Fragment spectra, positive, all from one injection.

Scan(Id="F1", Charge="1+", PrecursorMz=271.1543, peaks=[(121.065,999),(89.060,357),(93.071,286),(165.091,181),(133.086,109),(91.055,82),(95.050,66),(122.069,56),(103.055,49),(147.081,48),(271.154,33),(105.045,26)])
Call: Composition C14H23O5+; not identified further. Likely class: Phenol ethers. Elutes at 1.6 min.
Assigned peaks: 89.060 C4H9O2+; 91.055 C7H7+; 93.071 C7H9+; 95.050 C6H7O+; 103.055 C8H7+; 121.065 C8H9O+; 133.086 C6H13O3+; 147.081 C10H11O+; 165.091 C10H13O2+; 271.154 C14H23O5+ precursor

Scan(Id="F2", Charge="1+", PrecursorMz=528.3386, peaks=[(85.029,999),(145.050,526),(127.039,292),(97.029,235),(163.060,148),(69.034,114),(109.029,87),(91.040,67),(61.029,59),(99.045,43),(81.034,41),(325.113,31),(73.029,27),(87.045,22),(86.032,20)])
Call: Ion C24H50NO11+, likely [M+NH4]+ of C24H46O11; structure open. Elutes at 1.2 min.
Assigned peaks: 61.029 C2H5O2+; 69.034 C4H5O+; 81.034 C5H5O+; 85.029 C4H5O2+; 91.040 C3H7O3+; 97.029 C5H5O2+; 99.045 C5H7O2+; 109.029 C6H5O2+; 127.039 C6H7O3+; 145.050 C6H9O4+; 163.060 C6H11O5+

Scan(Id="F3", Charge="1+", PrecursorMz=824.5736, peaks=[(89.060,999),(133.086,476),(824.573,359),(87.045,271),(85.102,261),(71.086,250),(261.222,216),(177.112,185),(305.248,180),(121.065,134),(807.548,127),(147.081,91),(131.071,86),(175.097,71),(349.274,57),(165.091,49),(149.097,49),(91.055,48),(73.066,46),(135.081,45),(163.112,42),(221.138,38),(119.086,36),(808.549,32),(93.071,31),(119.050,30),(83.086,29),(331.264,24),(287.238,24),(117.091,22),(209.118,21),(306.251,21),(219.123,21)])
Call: Ion C42H82NO14+, likely [M+NH4]+ of C42H78O14; structure open. Elutes at 1.4 min.
Structure candidates for C42H78O14 [M+NH4]+, most likely first: CCCCCCCCCCc1ccc(OCCOCCOCCOCCOCCOCCOCCOCCOCCOCCOCCOCCOCCO)cc1 (in silico) (13%); other (87%)
Assigned peaks: 71.086 C5H11+; 73.066 C4H9O+; 85.102 C6H13+; 87.045 C4H7O2+; 89.060 C4H9O2+; 91.055 C7H7+; 121.065 C8H9O+; 131.071 C6H11O3+; 133.086 C6H13O3+; 135.081 C9H11O+; 147.081 C10H11O+; 149.097 C10H13O+; 163.112 C11H15O+; 165.091 C10H13O2+; 175.097 C8H15O4+; 177.112 C8H17O4+; 807.548 C42H79O14+ (loss of NH3); 824.573 C42H82NO14+ precursor

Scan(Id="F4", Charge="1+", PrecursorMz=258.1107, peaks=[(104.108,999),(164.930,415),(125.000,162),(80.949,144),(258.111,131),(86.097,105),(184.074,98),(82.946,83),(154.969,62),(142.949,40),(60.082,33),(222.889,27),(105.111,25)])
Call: Composition C8H21NO6P+; not identified further. Likely class: Glycerophospholipids. Elutes at 0.7 min.
Assigned peaks: 86.097 C5H12N+; 104.108 C5H14NO+; 125.000 C2H6O4P+; 184.074 C5H15NO4P+ (loss of C3H6O2); 258.111 C8H21NO6P+ precursor

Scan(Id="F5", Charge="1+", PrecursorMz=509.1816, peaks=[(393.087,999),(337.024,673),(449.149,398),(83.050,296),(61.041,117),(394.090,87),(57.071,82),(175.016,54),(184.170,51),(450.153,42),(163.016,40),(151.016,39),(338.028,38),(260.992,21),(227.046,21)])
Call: Formula only (level 4): C22H21FN10O4, [M+H]+. Elutes at 0.8 min.
Assigned peaks: 57.071 C4H9+; 83.050 C5H7O+; 393.087 C17H10FN8O3+; 449.149 C21H18FN8O3+ (loss of CH4N2O)

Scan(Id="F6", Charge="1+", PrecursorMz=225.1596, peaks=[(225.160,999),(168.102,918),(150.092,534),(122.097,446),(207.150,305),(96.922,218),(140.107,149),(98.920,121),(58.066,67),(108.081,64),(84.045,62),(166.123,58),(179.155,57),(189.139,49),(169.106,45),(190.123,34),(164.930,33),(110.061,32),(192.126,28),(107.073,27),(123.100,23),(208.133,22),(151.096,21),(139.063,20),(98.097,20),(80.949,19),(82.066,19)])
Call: Ion C12H21N2O2+, likely [M+H]+ of C12H20N2O2; structure open. Elutes at 0.7 min.
Assigned peaks: 58.066 C3H8N+; 84.045 C4H6NO+; 108.081 C7H10N+; 122.097 C8H12N+; 140.107 C8H14NO+ (loss of C4H7NO); 150.092 C9H12NO+ (loss of C3H9NO); 166.123 C10H16NO+ (loss of C2H5NO); 168.102 C9H14NO2+ (loss of C3H7N); 179.155 C11H19N2+ (loss of CH2O2); 189.139 C12H17N2+ (loss of 2 H2O); 207.150 C12H19N2O+ (loss of H2O); 225.160 C12H21N2O2+ precursor

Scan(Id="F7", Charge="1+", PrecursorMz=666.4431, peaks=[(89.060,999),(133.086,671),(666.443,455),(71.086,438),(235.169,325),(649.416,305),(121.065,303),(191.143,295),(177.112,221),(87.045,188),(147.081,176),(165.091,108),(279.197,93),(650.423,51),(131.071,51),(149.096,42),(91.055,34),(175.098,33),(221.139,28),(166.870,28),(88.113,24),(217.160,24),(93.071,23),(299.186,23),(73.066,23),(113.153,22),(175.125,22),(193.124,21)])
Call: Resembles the [M+NH4]+ spectrum of Nonoxynol-9 (CCCCCCCCCc1ccc(OCCOCCOCCOCCOCCOCCOCCOCCOCCO)cc1, m/z 634.4525); the precursor differs by +O2. Ion C33H64NO12+, neutral C33H60O12. The link is tentative. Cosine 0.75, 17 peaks. Elutes at 1.0 min.
Assigned peaks: 71.086 C5H11+; 87.045 C4H7O2+; 89.060 C4H9O2+; 91.055 C7H7+; 93.071 C7H9+; 121.065 C8H9O+; 131.071 C6H11O3+; 133.086 C6H13O3+; 147.081 C10H11O+; 149.096 C10H13O+; 165.091 C10H13O2+; 175.098 C8H15O4+; 177.112 C8H17O4+; 193.124 C12H17O2+; 221.139 C10H21O5+; 279.197 C17H27O3+; 666.443 C33H64NO12+ precursor

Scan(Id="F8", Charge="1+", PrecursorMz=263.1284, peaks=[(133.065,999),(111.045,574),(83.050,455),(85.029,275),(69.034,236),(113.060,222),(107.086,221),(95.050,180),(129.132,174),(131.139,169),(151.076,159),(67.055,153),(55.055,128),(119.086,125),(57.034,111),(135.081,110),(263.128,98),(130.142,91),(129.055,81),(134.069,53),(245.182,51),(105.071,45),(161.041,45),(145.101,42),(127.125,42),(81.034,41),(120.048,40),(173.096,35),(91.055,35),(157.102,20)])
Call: Composition C15H19O4+; not identified further. Elutes at 1.0 min.
Assigned peaks: 55.055 C4H7+; 57.034 C3H5O+; 67.055 C5H7+; 69.034 C4H5O+; 81.034 C5H5O+; 83.050 C5H7O+; 85.029 C4H5O2+; 95.050 C6H7O+; 105.071 C8H9+; 107.086 C8H11+; 111.045 C6H7O2+; 113.060 C6H9O2+; 119.086 C9H11+; 129.055 C6H9O3+; 133.065 C9H9O+; 135.081 C9H11O+; 145.101 C11H13+; 151.076 C9H11O2+; 263.128 C15H19O4+ precursor

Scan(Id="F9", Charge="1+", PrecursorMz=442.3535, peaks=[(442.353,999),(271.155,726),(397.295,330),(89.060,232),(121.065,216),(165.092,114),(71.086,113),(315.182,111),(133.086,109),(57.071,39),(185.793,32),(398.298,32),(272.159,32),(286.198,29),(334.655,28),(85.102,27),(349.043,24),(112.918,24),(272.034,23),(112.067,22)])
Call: Composition C25H48NO5+; not identified further. Elutes at 1.6 min.
Assigned peaks: 57.071 C4H9+; 71.086 C5H11+; 121.065 C8H9O+; 165.092 C10H13O2+; 271.155 C14H23O5+; 442.353 C25H48NO5+ precursor

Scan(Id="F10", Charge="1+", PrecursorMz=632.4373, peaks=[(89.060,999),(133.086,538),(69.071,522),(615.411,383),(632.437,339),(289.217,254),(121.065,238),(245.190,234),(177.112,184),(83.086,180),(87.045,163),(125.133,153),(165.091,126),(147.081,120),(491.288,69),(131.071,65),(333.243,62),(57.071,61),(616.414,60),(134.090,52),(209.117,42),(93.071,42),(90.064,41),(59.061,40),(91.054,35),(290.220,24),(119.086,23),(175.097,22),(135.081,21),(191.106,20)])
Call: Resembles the [M+NH4]+ spectrum of Nonoxynol-9 (CCCCCCCCCc1ccc(OCCOCCOCCOCCOCCOCCOCCOCCOCCO)cc1, m/z 634.4525); the precursor differs by -H2. So [M+NH4]+ of C33H58O10. Suggests two fewer hydrogens (one more ring or double bond). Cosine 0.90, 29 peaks. Elutes at 1.3 min.
Assigned peaks: 57.071 C4H9+; 69.071 C5H9+; 83.086 C6H11+; 87.045 C4H7O2+; 89.060 C4H9O2+; 91.054 C7H7+; 93.071 C7H9+; 119.086 C9H11+; 121.065 C8H9O+; 131.071 C6H11O3+; 133.086 C6H13O3+; 135.081 C9H11O+; 147.081 C10H11O+; 165.091 C10H13O2+; 175.097 C8H15O4+; 177.112 C8H17O4+; 245.190 C17H25O+; 333.243 C21H33O3+; 491.288 C24H43O10+; 632.437 C33H62NO10+ precursor

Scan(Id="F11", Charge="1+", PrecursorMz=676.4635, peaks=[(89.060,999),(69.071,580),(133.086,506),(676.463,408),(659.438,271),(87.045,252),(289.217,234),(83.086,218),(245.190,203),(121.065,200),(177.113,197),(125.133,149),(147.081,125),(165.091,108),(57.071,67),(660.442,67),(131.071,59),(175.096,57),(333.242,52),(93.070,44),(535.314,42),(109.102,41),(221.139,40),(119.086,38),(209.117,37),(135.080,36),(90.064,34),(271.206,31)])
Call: Ion C35H66NO11+, likely [M+NH4]+ of C35H62O11; structure open. Likely class: Phenol ethers. Elutes at 1.3 min.
Assigned peaks: 57.071 C4H9+; 69.071 C5H9+; 83.086 C6H11+; 87.045 C4H7O2+; 89.060 C4H9O2+; 93.070 C7H9+; 109.102 C8H13+; 121.065 C8H9O+; 125.133 C9H17+; 131.071 C6H11O3+; 133.086 C6H13O3+; 147.081 C10H11O+; 165.091 C10H13O2+; 175.096 C8H15O4+; 177.113 C8H17O4+; 221.139 C10H21O5+; 245.190 C17H25O+; 535.314 C26H47O11+; 659.438 C35H63O11+ (loss of NH3); 676.463 C35H66NO11+ precursor

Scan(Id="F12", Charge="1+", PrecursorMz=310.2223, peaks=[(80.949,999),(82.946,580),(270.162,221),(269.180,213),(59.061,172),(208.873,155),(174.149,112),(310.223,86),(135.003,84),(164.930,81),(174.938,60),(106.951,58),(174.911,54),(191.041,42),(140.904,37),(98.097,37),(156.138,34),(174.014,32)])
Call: Unassigned. Elutes at 0.7 min.

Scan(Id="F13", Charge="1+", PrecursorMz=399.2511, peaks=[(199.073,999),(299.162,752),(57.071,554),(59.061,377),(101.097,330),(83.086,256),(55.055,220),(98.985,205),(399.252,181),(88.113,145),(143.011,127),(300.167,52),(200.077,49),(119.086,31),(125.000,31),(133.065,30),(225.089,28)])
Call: C18H39O7P, seen as [M+H]+; assigned to Tri(butoxyethyl)phosphate, CCCCOCCOP(=O)(OCCOCCCC)OCCOCCCC. Likely class: Organic phosphoric acids and derivatives. Elutes at 1.3 min.
Structure candidates for C18H39O7P [M+H]+, most likely first: Tri(butoxyethyl)phosphate, CCCCOCCOP(=O)(OCCOCCCC)OCCOCCCC (95%); other (5%)
Assigned peaks: 55.055 C4H7+; 57.071 C4H9+ (*CCCC); 83.086 C6H11+; 98.985 H4O4P+; 101.097 C6H13O+ (*CCOCCCC); 143.011 C2H8O5P+; 199.073 C6H16O5P+; 299.162 C12H28O6P+ (*OP(=O)(OCCOCCCC)OCCOCCCC); 399.252 C18H40O7P+ precursor

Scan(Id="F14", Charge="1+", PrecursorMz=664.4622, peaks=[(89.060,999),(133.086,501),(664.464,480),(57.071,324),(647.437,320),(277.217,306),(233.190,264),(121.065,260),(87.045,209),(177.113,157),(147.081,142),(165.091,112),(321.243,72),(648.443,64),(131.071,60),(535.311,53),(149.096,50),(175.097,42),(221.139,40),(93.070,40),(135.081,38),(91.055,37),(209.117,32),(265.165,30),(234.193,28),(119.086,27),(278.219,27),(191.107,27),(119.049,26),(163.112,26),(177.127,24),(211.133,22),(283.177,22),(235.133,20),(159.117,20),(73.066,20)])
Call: Ion C34H66NO11+, likely [M+NH4]+ of C34H62O11; structure open. Elutes at 1.2 min.
Structure candidates for C34H62O11 [M+NH4]+, most likely first: Oxtoxynol-10, CC(C)(C)CC(C)(C)c1ccc(OCCOCCOCCOCCOCCOCCOCCOCCOCCOCCO)cc1 (48%); CCCCCCCCc1ccc(OCCOCCOCCOCCOCCOCCOCCOCCOCCOCCO)cc1 (10%); other (42%)
Assigned peaks: 57.071 C4H9+; 87.045 C4H7O2+; 89.060 C4H9O2+; 93.070 C7H9+; 121.065 C8H9O+; 131.071 C6H11O3+; 133.086 C6H13O3+; 147.081 C10H11O+; 149.096 C10H13O+; 165.091 C10H13O2+; 175.097 C8H15O4+; 177.113 C8H17O4+; 221.139 C10H21O5+; 664.464 C34H66NO11+ precursor

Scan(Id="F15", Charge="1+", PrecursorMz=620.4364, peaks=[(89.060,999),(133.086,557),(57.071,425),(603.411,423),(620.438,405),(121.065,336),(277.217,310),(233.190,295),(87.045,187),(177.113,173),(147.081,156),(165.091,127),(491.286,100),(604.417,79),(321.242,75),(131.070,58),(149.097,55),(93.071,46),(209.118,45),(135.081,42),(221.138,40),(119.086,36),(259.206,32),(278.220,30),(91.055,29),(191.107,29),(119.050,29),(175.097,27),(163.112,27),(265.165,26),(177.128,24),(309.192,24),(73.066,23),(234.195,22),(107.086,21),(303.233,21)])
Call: Ion C32H62NO10+, likely [M+NH4]+ of C32H58O10; structure open. Elutes at 1.2 min.
Structure candidates for C32H58O10 [M+NH4]+, most likely first: Igepal CA, CC(C)(C)CC(C)(C)c1ccc(OCCOCCOCCOCCOCCOCCOCCOCCOCCO)cc1 (48%); CCCCCCCCc1ccc(OCCOCCOCCOCCOCCOCCOCCOCCOCCO)cc1 (10%); other (42%)
Assigned peaks: 57.071 C4H9+; 87.045 C4H7O2+; 89.060 C4H9O2+; 93.071 C7H9+; 121.065 C8H9O+; 131.070 C6H11O3+; 133.086 C6H13O3+; 135.081 C9H11O+; 147.081 C10H11O+; 149.097 C10H13O+; 165.091 C10H13O2+; 177.113 C8H17O4+; 209.118 C12H17O3+; 233.190 C16H25O+; 277.217 C18H29O2+; 491.286 C24H43O10+; 620.438 C32H62NO10+ precursor

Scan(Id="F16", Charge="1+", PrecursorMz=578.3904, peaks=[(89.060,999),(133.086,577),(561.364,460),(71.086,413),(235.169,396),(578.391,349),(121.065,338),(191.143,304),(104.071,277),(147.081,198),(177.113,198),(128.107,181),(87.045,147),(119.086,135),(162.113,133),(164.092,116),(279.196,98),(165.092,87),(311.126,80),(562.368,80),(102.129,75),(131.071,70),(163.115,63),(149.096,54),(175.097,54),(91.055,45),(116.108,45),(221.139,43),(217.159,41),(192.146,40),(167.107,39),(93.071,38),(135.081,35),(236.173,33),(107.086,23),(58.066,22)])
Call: Composition C29H56NO10+; not identified further. Elutes at 1.0 min.
Assigned peaks: 71.086 C5H11+; 87.045 C4H7O2+; 89.060 C4H9O2+; 91.055 C7H7+; 119.086 C9H11+; 121.065 C8H9O+; 131.071 C6H11O3+; 133.086 C6H13O3+; 147.081 C10H11O+; 149.096 C10H13O+; 162.113 C7H16NO3+; 164.092 C6H14NO4+; 165.092 C10H13O2+; 175.097 C8H15O4+; 177.113 C8H17O4+; 191.143 C13H19O+; 217.159 C15H21O+; 221.139 C10H21O5+; 279.196 C17H27O3+; 578.391 C29H56NO10+ precursor

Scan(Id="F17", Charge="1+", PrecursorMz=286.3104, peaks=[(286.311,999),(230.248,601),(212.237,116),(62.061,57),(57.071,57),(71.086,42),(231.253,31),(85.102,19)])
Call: Ion C18H40NO+, likely [M+H]+ of C18H39NO; structure open. Elutes at 1.1 min.
Assigned peaks: 57.071 C4H9+; 62.061 C2H8NO+; 71.086 C5H11+; 212.237 C14H30N+ (loss of C4H10O); 230.248 C14H32NO+ (loss of C4H8); 286.311 C18H40NO+ precursor

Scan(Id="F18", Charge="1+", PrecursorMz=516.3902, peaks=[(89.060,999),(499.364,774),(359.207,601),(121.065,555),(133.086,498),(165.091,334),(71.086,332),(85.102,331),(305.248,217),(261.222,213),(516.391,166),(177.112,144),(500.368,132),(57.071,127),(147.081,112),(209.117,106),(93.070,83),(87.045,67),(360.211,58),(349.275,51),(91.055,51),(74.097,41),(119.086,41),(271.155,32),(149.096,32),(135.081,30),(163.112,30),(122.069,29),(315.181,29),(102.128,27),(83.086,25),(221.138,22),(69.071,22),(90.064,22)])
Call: Ion C28H54NO7+, likely [M+NH4]+ of C28H50O7; structure open. Elutes at 1.6 min.
Structure candidates for C28H50O7 [M+NH4]+, most likely first: CCCCCCCCCCc1ccc(OCCOCCOCCOCCOCCOCCO)cc1 (20%); other (80%)
Assigned peaks: 57.071 C4H9+; 71.086 C5H11+; 85.102 C6H13+; 87.045 C4H7O2+; 91.055 C7H7+; 93.070 C7H9+; 119.086 C9H11+; 121.065 C8H9O+; 147.081 C10H11O+; 165.091 C10H13O2+; 499.364 C28H51O7+ (loss of NH3); 516.391 C28H54NO7+ precursor

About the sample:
Organism or sample type: Homo sapiens
Preparation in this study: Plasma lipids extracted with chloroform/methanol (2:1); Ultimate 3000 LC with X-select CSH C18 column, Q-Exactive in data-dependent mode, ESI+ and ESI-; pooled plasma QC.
This injection: extract: chloroform/methanol (2:1); material: plasma; method: positive mode (ESI+)
Title: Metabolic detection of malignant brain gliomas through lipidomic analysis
